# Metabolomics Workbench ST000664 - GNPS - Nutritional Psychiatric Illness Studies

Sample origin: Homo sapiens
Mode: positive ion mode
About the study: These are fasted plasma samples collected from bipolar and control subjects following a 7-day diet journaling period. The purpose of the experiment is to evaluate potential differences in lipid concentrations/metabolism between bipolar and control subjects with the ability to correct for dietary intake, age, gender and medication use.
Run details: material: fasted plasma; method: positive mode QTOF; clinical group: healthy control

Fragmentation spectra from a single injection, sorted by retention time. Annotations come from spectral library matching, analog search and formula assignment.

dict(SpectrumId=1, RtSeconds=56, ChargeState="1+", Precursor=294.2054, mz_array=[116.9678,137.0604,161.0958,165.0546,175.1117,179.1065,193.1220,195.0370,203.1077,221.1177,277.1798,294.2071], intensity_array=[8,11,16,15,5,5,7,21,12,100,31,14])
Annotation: The ion is C17H28NO3+. (p = 1.00).
Fragment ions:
- 294.2071: C17H28NO3+ precursor
- 277.1798: C17H25O3+ (loss of NH3)
- 221.1177: C13H17O3+ (loss of C4H11N)
- 193.1220: C12H17O2+ (loss of C5H11NO)
- 179.1065: C11H15O2+ (loss of C6H13NO)
- 175.1117: C12H15O+ (loss of C5H13NO2)
- 165.0546: C9H9O3+ (loss of C8H19N)
- 161.0958: C11H13O+ (loss of C6H15NO2)
- 137.0604: C8H9O2+ (loss of C9H19NO)

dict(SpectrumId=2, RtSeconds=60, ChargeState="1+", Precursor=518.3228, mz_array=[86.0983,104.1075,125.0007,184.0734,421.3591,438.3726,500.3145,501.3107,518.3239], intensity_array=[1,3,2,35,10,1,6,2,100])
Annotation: Lipid: LPC 18:3 (C26H48NO7P, [M+H]+). Double-bond position and branching are not determined.
Fragment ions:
- 518.3239: C26H49NO7P+ precursor
- 500.3145: C26H47NO6P+ (loss of H2O)
- 184.0734: C5H15NO4P+
- 125.0007: C2H6O4P+
- 104.1075: C5H14NO+

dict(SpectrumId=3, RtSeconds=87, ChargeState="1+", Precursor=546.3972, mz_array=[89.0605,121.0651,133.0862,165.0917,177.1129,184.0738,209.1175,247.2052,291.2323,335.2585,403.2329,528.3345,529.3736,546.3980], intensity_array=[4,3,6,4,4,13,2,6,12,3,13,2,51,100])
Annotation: C29H56NO8+; most likely C29H52O8 as [M+NH4]+. No structure assigned. Likely class: Benzene and substituted derivatives. (p = 0.99).
Possible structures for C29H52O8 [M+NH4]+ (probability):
- CCCCCCC(C)(C)c1ccc(OCCOCCOCCOCCOCCOCCOCCO)cc1: 0.31
- CCCCCCCCCc1ccc(OCCOCCOCCOCCOCCOCCOCCO)cc1: 0.15
- CCC(C)CCC(CC)c1ccc(OCCOCCOCCOCCOCCOCCOCCO)cc1: 0.05
- CC(C)CCCCCCc1ccc(OCCOCCOCCOCCOCCOCCOCCO)cc1: 0.04
- none of these: 0.45
Fragment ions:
- 546.3980: C29H56NO8+ precursor
- 529.3736: C29H53O8+ (loss of NH3)
- 403.2329: C20H35O8+ (loss of C9H21N)
- 291.2323: C19H31O2+
- 247.2052: C17H27O+
- 209.1175: C12H17O3+
- 184.0738: C9H12O4+•
- 165.0917: C10H13O2+
- 121.0651: C8H9O+

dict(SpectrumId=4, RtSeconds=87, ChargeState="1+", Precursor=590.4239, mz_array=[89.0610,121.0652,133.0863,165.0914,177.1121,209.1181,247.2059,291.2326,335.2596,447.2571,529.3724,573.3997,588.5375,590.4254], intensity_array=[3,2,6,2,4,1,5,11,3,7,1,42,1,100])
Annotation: C31H60NO9+; most likely C31H56O9 as [M+NH4]+. No structure assigned. Likely class: Phenol ethers. (p = 0.95).
Possible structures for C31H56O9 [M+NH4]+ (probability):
- CCCCCCCCCc1ccc(OCCOCCOCCOCCOCCOCCOCCOCCO)cc1: 0.43
- CCCCCCC(C)(C)c1ccc(OCCOCCOCCOCCOCCOCCOCCOCCO)cc1: 0.11
- CCCCC(CCCC)c1ccc(OCCOCCOCCOCCOCCOCCOCCOCCO)cc1: 0.04
- CCC(C)CCC(CC)c1ccc(OCCOCCOCCOCCOCCOCCOCCOCCO)cc1: 0.04
- none of these: 0.38
Fragment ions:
- 590.4254: C31H60NO9+ precursor
- 573.3997: C31H57O9+ (loss of NH3)
- 447.2571: C22H39O9+ (loss of C9H21N)
- 291.2326: C19H31O2+
- 247.2059: C17H27O+
- 165.0914: C10H13O2+

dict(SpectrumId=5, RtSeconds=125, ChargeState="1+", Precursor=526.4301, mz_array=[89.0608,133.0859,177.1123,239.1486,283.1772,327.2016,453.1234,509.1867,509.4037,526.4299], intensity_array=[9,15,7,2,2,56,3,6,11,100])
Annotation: C27H60NO8+; most likely C27H56O8 as [M+NH4]+. No structure assigned. Likely class: Organooxygen compounds. (p = 0.92).
Fragment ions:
- 526.4299: C27H60NO8+ precursor
- 509.4037: C27H57O8+ (loss of NH3)
- 327.2016: C14H31O8+ (loss of C13H29N)
- 283.1772: C12H27O7+

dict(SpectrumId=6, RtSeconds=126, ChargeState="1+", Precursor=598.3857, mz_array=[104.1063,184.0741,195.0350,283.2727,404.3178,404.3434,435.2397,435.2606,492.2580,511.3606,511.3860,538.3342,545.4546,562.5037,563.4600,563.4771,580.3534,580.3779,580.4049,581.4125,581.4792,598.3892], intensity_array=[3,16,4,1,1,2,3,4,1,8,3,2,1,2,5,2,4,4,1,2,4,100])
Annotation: Level 3: LPC 24:5 | C32H56NO7P | [M+H]+. The chain is known only by its carbons and double bonds.
Fragment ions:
- 598.3892: C32H57NO7P+ precursor
- 580.3779: C32H55NO6P+ (loss of H2O)
- 580.3534: C32H53O7P+•
- 404.3178: C25H42NO3+ (loss of C7H15O4P)
- 184.0741: C5H15NO4P+
- 104.1063: C5H14NO+

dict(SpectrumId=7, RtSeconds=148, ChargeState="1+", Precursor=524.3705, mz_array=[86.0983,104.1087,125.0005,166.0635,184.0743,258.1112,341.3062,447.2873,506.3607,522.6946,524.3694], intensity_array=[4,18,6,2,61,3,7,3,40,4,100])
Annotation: C26H54NO7P, seen as [M+H]+: LPC 18:0. Belongs to lysophosphatidylcholine.
Fragment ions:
- 524.3694: C26H55NO7P+ precursor
- 506.3607: C26H53NO6P+ (loss of H2O)
- 447.2873: C23H44O6P+ (loss of C3H11NO)
- 341.3062: C21H41O3+ (loss of C5H14NO4P)
- 258.1112: C8H21NO6P+
- 184.0743: C5H15NO4P+
- 166.0635: C5H13NO3P+
- 125.0005: C2H6O4P+

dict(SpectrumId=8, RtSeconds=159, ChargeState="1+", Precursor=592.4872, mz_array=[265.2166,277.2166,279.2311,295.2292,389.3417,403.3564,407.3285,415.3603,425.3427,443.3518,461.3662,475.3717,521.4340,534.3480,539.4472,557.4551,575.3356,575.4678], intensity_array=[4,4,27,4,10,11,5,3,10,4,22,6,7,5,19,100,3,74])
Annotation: C36H66NO5+; most likely C36H62O5 as [M+NH4]+. No structure assigned. (p = 0.91).
Fragment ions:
- 575.4678: C36H63O5+ (loss of NH3)
- 557.4551: C36H61O4+ (loss of H2O + NH3)
- 539.4472: C36H59O3+ (loss of 2 H2O + NH3)
- 521.4340: C36H57O2+ (loss of H9NO3)
- 461.3662: C29H49O4+ (loss of C7H17NO)
- 403.3564: C27H47O2+ (loss of C9H19NO3)
- 389.3417: C26H45O2+
- 279.2311: C18H31O2+
- 277.2166: C18H29O2+
- 265.2166: C17H29O2+

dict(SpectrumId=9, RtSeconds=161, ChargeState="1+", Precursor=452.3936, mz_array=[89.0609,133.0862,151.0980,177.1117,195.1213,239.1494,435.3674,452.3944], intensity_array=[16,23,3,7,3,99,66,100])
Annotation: C24H54NO6+; most likely C24H50O6 as [M+NH4]+. No structure assigned. Likely class: Organooxygen compounds. (p = 0.98).
Possible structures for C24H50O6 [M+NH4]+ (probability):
- CCCCCCCCCCCCCCOCCOCCOCCOCCOCCO: 0.43
- CCCCCCCCCCCCC(C)OCCOCCOCCOCCOCCO (in silico): 0.05
- none of these: 0.52
Fragment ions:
- 452.3944: C24H54NO6+ precursor
- 435.3674: C24H51O6+ (loss of NH3)
- 239.1494: C10H23O6+

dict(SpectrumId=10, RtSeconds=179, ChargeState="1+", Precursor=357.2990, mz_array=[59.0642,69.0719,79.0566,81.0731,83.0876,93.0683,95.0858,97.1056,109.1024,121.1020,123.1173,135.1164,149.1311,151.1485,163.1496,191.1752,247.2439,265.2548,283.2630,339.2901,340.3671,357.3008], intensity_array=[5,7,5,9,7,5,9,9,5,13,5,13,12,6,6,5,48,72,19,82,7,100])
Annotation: The ion is C21H41O4+. Likely class: Glycerolipids. (p = 1.00).
Fragment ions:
- 357.3008: C21H41O4+ precursor
- 339.2901: C21H39O3+ (loss of H2O)
- 283.2630: C18H35O2+ (loss of C3H6O2)
- 265.2548: C18H33O+ (loss of C3H8O3)
- 247.2439: C18H31+ (loss of C3H10O4)
- 151.1485: C11H19+
- 135.1164: C10H15+
- 123.1173: C9H15+
- 121.1020: C9H13+
- 109.1024: C8H13+
- 95.0858: C7H11+

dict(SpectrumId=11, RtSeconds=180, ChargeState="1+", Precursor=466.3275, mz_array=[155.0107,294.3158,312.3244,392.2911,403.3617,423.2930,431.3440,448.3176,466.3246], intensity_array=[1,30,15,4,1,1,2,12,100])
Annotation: LPE O-18:1, C23H48NO6P, [M+H]+ (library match). Class: ether lysophosphatidylethanolamine.
Fragment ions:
- 392.2911: C20H43NO4P+ (loss of C3H6O2)
- 294.3158: C20H40N+ (loss of C3H9O6P)
- 155.0107: C3H8O5P+

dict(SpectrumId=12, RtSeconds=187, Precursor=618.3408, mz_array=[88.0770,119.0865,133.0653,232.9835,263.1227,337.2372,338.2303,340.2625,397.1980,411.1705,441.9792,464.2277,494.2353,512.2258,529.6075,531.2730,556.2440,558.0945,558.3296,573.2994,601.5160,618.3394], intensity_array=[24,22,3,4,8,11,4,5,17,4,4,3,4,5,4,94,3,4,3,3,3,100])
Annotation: Not annotated.
